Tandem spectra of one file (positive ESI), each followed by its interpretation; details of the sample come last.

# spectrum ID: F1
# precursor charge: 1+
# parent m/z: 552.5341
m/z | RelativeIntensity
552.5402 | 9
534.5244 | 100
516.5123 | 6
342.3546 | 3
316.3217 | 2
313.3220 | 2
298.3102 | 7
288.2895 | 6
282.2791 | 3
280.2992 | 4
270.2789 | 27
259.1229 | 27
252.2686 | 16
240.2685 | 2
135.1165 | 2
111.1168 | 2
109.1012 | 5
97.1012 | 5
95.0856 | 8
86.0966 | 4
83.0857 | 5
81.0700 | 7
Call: C35H70NO3+; most likely C35H69NO3 as [M+H]+. No structure assigned. Likely class: Sphingolipids. Estimated probability 0.94. RT = 8.4 min.
Peaks: 81.0700: C6H9+; 83.0857: C6H11+; 86.0966: C5H12N+; 95.0856: C7H11+; 97.1012: C7H13+; 109.1012: C8H13+; 252.2686: C17H34N+; 270.2789: C17H36NO+; 288.2895: C17H38NO2+; 298.3102: C19H40NO+; 516.5123: C35H66NO+ (loss of 2 H2O); 534.5244: C35H68NO2+ (loss of H2O); 552.5402: precursor

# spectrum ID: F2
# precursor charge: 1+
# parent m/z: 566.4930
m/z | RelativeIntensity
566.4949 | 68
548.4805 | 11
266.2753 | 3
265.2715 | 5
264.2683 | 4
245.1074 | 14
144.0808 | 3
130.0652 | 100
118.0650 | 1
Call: Best formula C38H63NO2 as [M+H]+; not identified further. RT = 8.5 min.
Peaks: 130.0652: C9H8N+; 548.4805: C38H62NO+ (loss of H2O); 566.4949: precursor

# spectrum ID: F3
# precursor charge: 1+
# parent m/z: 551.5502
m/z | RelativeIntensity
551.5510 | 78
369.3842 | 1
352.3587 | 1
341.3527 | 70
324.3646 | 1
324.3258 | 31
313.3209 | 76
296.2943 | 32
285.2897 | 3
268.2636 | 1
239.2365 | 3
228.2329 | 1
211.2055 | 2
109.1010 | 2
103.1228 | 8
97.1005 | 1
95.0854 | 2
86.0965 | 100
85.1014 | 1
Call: C35H71N2O2+; most likely C35H70N2O2 as [M+H]+. No structure assigned. Likely class: Fatty Acyls. Estimated probability 0.99. RT = 8.5 min.
Possible structures for C35H70N2O2 [M+H]+ (probability): 0.18 CCCCCCCCCCCCCCCC(=O)NCCCCCNC(=O)CCCCCCCCCCCCC (in silico); 0.82 none of these
Peaks: 86.0965: C5H12N+; 103.1228: C5H15N2+; 296.2943: C19H38NO+; 313.3209: C19H41N2O+; 324.3258: C21H42NO+; 341.3527: C21H45N2O+; 551.5510: precursor

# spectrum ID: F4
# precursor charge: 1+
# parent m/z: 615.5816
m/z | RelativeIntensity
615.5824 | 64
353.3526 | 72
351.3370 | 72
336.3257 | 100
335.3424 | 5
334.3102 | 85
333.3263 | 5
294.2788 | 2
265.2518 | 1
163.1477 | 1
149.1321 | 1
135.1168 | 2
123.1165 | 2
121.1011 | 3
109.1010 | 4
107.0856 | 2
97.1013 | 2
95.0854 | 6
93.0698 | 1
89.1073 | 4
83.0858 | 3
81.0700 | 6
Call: C40H75N2O2+; most likely C40H74N2O2 as [M+H]+. No structure assigned. Likely class: Fatty Acyls. Estimated probability 0.94. RT = 8.5 min.
Possible structures for C40H74N2O2 [M+H]+ (probability): 0.18 CCCCCC=CCC=CCCCCCCCC(=O)NCCCCNC(=O)CCCCCCCC=CCCCCCCCC (in silico); 0.05 CCCCCC=CCC=CCCCCCCCC(=O)NCC(C)CNC(=O)CCCCCCCC=CCCCCCCCC (in silico); 0.77 none of these
Peaks: 81.0700: C6H9+; 89.1073: C4H13N2+; 95.0854: C7H11+; 333.3263: C22H41N2+; 334.3102: C22H40NO+; 335.3424: C22H43N2+; 336.3257: C22H42NO+; 351.3370: C22H43N2O+; 353.3526: C22H45N2O+; 615.5824: precursor

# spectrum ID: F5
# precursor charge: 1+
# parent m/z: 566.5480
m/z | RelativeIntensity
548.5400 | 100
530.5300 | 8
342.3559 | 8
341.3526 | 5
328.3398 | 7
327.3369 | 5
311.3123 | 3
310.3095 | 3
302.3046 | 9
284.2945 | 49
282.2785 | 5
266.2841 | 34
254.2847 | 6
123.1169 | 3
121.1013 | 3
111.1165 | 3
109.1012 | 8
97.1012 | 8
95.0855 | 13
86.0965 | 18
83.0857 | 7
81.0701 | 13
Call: C36H72NO3+; most likely C36H71NO3 as [M+H]+. No structure assigned. Likely class: Sphingolipids. Estimated probability 0.96. RT = 8.7 min.
Peaks: 81.0701: C6H9+; 83.0857: C6H11+; 86.0965: C5H12N+; 95.0855: C7H11+; 97.1012: C7H13+; 109.1012: C8H13+; 254.2847: C17H36N+; 266.2841: C18H36N+; 282.2785: C18H36NO+; 284.2945: C18H38NO+; 302.3046: C18H40NO2+; 530.5300: C36H68NO+ (loss of 2 H2O); 548.5400: C36H70NO2+ (loss of H2O)

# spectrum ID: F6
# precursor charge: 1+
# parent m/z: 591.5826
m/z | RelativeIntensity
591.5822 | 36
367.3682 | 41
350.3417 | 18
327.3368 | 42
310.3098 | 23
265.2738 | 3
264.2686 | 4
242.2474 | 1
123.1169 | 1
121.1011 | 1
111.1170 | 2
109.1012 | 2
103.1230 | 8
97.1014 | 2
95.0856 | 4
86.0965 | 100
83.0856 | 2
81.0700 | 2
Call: C38H75N2O2+; most likely C38H74N2O2 as [M+H]+. No structure assigned. Likely class: Fatty Acyls. Estimated probability 0.94. RT = 8.7 min.
Peaks: 86.0965: C5H12N+; 103.1230: C5H15N2+; 264.2686: C18H34N+; 310.3098: C20H40NO+; 327.3368: C20H43N2O+; 350.3417: C23H44NO+; 367.3682: C23H47N2O+; 591.5822: precursor

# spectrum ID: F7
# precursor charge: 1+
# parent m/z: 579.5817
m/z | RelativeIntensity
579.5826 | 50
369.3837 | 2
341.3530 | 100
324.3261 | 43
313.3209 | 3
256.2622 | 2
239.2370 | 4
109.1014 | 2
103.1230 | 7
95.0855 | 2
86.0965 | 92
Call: C37H75N2O2+; most likely C37H74N2O2 as [M+H]+. No structure assigned. Likely class: Fatty Acyls. Estimated probability 0.97. RT = 9.2 min.
Possible structures for C37H74N2O2 [M+H]+ (probability): 0.19 CCCCCCCCCCCCCCCC(=O)NCCCCCNC(=O)CCCCCCCCCCCCCCC (in silico); 0.81 none of these
Peaks: 86.0965: C5H12N+; 103.1230: C5H15N2+; 324.3261: C21H42NO+; 341.3530: C21H45N2O+; 579.5826: precursor

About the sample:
Species: Homo sapiens
MS platform: Q Exactive
Clinical group: no disease reported
Extract: methanol-water (1:1)
Method: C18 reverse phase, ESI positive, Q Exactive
Material: tooth powder
Study: phase2 1000 teeth
